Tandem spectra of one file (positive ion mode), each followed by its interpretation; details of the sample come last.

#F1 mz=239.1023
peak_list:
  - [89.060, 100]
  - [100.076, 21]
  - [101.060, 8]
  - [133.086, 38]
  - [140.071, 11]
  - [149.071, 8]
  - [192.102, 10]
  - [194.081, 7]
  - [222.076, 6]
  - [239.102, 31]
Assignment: The ion is C11H15N2O4+. Estimated probability 0.91. Retention time: 56 s.
Peak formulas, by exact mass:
- 239.102 = precursor
- 222.076 = C11H12NO4+ (NH3 lost)
- 194.081 = C10H12NO3+ (CH3NO lost)
- 149.071 = C8H9N2O+ (C3H6O3 lost)
- 140.071 = C7H10NO2+ (C4H5NO2 lost)
- 101.060 = C5H9O2+ (C6H6N2O2 lost)
- 100.076 = C5H10NO+ (C6H5NO3 lost)
- 89.060 = C4H9O2+ (C7H6N2O2 lost)

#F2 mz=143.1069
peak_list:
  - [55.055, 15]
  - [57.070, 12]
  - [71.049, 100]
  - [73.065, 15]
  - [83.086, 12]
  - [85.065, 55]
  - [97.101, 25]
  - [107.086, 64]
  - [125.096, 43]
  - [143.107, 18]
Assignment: The ion is C8H15O2+. Estimated probability 1.00. Retention time: 56 s.
Peak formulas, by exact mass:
- 143.107 = precursor
- 125.096 = C8H13O+ (H2O lost)
- 107.086 = C8H11+ (2 H2O lost)
- 97.101 = C7H13+ (CH2O2 lost)
- 85.065 = C5H9O+ (C3H6O lost)
- 83.086 = C6H11+ (C2H4O2 lost)
- 73.065 = C4H9O+ (C4H6O lost)
- 71.049 = C4H7O+ (C4H8O lost)
- 57.070 = C4H9+ (C4H6O2 lost)
- 55.055 = C4H7+ (C4H8O2 lost)

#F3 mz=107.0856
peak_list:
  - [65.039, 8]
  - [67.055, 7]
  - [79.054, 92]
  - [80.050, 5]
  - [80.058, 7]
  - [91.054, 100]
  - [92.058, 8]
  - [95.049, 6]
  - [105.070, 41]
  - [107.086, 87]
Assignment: The ion is C8H11+. Estimated probability 1.00. Retention time: 57 s.
Peak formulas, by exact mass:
- 107.086 = precursor
- 91.054 = C7H7+ (CH4 lost)
- 79.054 = C6H7+ (C2H4 lost)
- 67.055 = C5H7+ (C3H4 lost)
- 65.039 = C5H5+ (C3H6 lost)
Ranked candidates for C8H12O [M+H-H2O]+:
- 2,5-dimethylcyclohexa-2,4-dien-1-ol, CC1=CC=C(C)C(O)C1: 0.07
- 1,5-dimethylcyclohexa-2,4-dien-1-ol, CC1=CC=CC(C)(O)C1: 0.06
- 1,4-dimethylcyclohexa-2,4-dien-1-ol, CC1=CCC(C)(O)C=C1: 0.05
- other: 0.82
